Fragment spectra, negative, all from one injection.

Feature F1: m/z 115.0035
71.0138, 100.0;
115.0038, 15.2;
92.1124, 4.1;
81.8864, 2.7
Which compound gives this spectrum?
Ion C4H3O4-, likely [M-H]- of C4H4O4; structure open. Estimated probability 0.95.
Peak formulas, by exact mass: 71.0138 = C3H3O2-; 115.0038 = C4H3O4- precursor
Chance of each structure for C4H4O4 [M-H]-: Fumaric acid, O=C(O)C=CC(=O)O: 44%; 2-methyl-3-oxooxirane-2-carboxylic acid, CC1(C(=O)O)OC1=O: 6%; 3-hydroxy-4-oxobut-2-enoic acid, O=CC(O)=CC(=O)O: 6%; none of these: 44%

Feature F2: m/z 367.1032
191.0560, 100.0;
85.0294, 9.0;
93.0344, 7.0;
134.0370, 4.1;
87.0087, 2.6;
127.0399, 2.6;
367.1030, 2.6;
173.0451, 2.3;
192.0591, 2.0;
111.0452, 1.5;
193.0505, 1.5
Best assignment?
[M-H]- of C17H20O9: 3-O-Feruloylquinic acid, COc1cc(C=CC(=O)OC2CC(O)(C(=O)O)CC(O)C2O)ccc1O, or an isomer much like it. Class: Organooxygen compounds. Estimated probability 1.00.
Peak formulas, by exact mass: 85.0294 = C4H5O2-; 93.0344 = C6H5O-; 191.0560 = C7H11O6-; 367.1030 = C17H19O9- precursor
Chance of each structure for C17H20O9 [M-H]-: 3-O-Feruloylquinic acid, COc1cc(C=CC(=O)OC2CC(O)(C(=O)O)CC(O)C2O)ccc1O: 44%; 4-Feruloylquinic acid, COc1cc(C=CC(=O)OC2C(O)CC(O)(C(=O)O)CC2O)ccc1O: 8%; COc1cc(C=CC(=O)OC2(C(=O)O)CC(O)C(O)C(O)C2)ccc1O: 8%; COc1ccc(C=CC(=O)OC2CC(O)(C(=O)O)CC(O)C2O)cc1O: 4%; none of these: 36%

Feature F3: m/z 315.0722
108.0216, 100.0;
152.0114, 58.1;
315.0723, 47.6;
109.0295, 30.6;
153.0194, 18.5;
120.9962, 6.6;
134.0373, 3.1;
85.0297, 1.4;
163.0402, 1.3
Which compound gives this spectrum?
Ion C13H15O9-, likely [M-H]- of C13H16O9; structure open. Class: Organooxygen compounds. Estimated probability 1.00.
Peak formulas, by exact mass: 108.0216 = C6H4O2-•; 109.0295 = C6H5O2-; 152.0114 = C7H4O4-•; 153.0194 = C7H5O4-; 315.0723 = C13H15O9- precursor
Chance of each structure for C13H16O9 [M-H]-: gentisic acid 5-O-beta-glucoside, O=C(O)c1cc(OC2OC(CO)C(O)C(O)C2O)ccc1O: 15%; Protocatechuic acid 4-O-beta-glucoside, O=C(O)c1ccc(OC2OC(CO)C(O)C(O)C2O)c(O)c1: 4%; 2,3-dihydroxybenzoic acid 3-O-glucoside, O=C(O)c1cccc(OC2OC(CO)C(O)C(O)C2O)c1O: 3%; 2,5-dihydroxybenzoic acid 2-O-glucoside, O=C(O)c1cc(O)ccc1OC1OC(CO)C(O)C(O)C1O: 3%; none of these: 75%

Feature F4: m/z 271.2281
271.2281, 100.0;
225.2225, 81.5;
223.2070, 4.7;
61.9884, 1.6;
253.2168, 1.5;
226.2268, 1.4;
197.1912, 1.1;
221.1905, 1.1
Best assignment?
Composition C16H31O3-; not identified further. Class: Fatty Acyls. Estimated probability 1.00.
Peak formulas, by exact mass: 223.2070 = C15H27O-; 225.2225 = C15H29O-; 271.2281 = C16H31O3- precursor

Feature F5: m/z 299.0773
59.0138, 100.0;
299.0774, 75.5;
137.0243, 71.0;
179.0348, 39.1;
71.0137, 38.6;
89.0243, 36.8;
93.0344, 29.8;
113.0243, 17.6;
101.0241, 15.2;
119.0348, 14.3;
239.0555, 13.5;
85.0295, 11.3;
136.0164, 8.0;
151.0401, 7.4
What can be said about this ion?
Composition C13H15O8-; not identified further. Estimated probability 1.00.
Peak formulas, by exact mass: 59.0138 = C2H3O2-; 71.0137 = C3H3O2-; 85.0295 = C4H5O2-; 89.0243 = C3H5O3-; 93.0344 = C6H5O-; 101.0241 = C4H5O3-; 113.0243 = C5H5O3-; 119.0348 = C4H7O4-; 137.0243 = C7H5O3-; 151.0401 = C8H7O3-; 179.0348 = C9H7O4-; 239.0555 = C11H11O6-; 299.0774 = C13H15O8- precursor

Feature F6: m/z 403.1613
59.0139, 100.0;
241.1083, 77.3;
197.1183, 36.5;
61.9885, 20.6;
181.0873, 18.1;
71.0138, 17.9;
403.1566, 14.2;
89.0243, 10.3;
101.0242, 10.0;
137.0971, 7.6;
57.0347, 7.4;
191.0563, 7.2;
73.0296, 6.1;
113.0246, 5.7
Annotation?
Composition C18H27O10-; not identified further. Estimated probability 1.00.
Peak formulas, by exact mass: 57.0347 = C3H5O-; 59.0139 = C2H3O2-; 71.0138 = C3H3O2-; 73.0296 = C3H5O2-; 89.0243 = C3H5O3-; 101.0242 = C4H5O3-; 113.0246 = C5H5O3-; 137.0971 = C9H13O-; 181.0873 = C10H13O3-; 191.0563 = C7H11O6-; 197.1183 = C11H17O3-; 241.1083 = C12H17O5-; 403.1566 = C18H27O10- precursor

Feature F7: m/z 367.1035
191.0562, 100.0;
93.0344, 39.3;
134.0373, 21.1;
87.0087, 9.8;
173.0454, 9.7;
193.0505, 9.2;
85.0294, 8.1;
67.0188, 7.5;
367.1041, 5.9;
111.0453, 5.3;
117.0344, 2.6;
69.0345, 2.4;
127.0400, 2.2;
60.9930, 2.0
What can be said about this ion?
[M-H]- of C17H20O9: 3-O-Feruloylquinic acid, COc1cc(C=CC(=O)OC2CC(O)(C(=O)O)CC(O)C2O)ccc1O, or an isomer much like it. Class: Organooxygen compounds. Estimated probability 1.00.
Peak formulas, by exact mass: 67.0188 = C4H3O-; 85.0294 = C4H5O2-; 87.0087 = C3H3O3-; 93.0344 = C6H5O-; 111.0453 = C6H7O2-; 134.0373 = C8H6O2-•; 173.0454 = C7H9O5-; 191.0562 = C7H11O6-; 193.0505 = C10H9O4-; 367.1041 = C17H19O9- precursor
Chance of each structure for C17H20O9 [M-H]-: 3-O-Feruloylquinic acid, COc1cc(C=CC(=O)OC2CC(O)(C(=O)O)CC(O)C2O)ccc1O: 44%; 4-Feruloylquinic acid, COc1cc(C=CC(=O)OC2C(O)CC(O)(C(=O)O)CC2O)ccc1O: 8%; COc1cc(C=CC(=O)OC2(C(=O)O)CC(O)C(O)C(O)C2)ccc1O: 8%; COc1ccc(C=CC(=O)OC2CC(O)(C(=O)O)CC(O)C2O)cc1O: 4%; none of these: 36%

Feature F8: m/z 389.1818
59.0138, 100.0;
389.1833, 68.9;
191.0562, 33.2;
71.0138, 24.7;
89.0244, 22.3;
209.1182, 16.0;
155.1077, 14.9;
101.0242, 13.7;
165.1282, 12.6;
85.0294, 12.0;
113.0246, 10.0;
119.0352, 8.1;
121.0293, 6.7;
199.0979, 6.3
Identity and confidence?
Ion C18H29O9-, likely [M-H]- of C18H30O9; structure open. Estimated probability 0.94.
Peak formulas, by exact mass: 59.0138 = C2H3O2-; 71.0138 = C3H3O2-; 85.0294 = C4H5O2-; 89.0244 = C3H5O3-; 101.0242 = C4H5O3-; 113.0246 = C5H5O3-; 119.0352 = C4H7O4-; 121.0293 = C7H5O2-; 155.1077 = C9H15O2-; 165.1282 = C11H17O-; 191.0562 = C7H11O6-; 199.0979 = C10H15O4-; 209.1182 = C12H17O3-; 389.1833 = C18H29O9- precursor

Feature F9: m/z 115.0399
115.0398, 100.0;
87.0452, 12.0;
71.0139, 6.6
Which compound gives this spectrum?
Ion C5H7O3-, likely [M-H]- of C5H8O3; structure open. Estimated probability 0.98.
Peak formulas, by exact mass: 71.0139 = C3H3O2-; 87.0452 = C4H7O2-; 115.0398 = C5H7O3- precursor
Chance of each structure for C5H8O3 [M-H]-: 3-hydroxy-3-methyl-2-oxobutanal, CC(C)(O)C(=O)C=O: 7%; 2-Oxopentanoic acid, CCCC(=O)C(=O)O: 5%; alpha-Ketoisovaleric acid, CC(C)C(=O)C(=O)O: 4%; 1,2-dihydroxypent-1-en-3-one, CCC(=O)C(O)=CO: 3%; none of these: 81%

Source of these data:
Instrument: Q Exactive Orbitrap
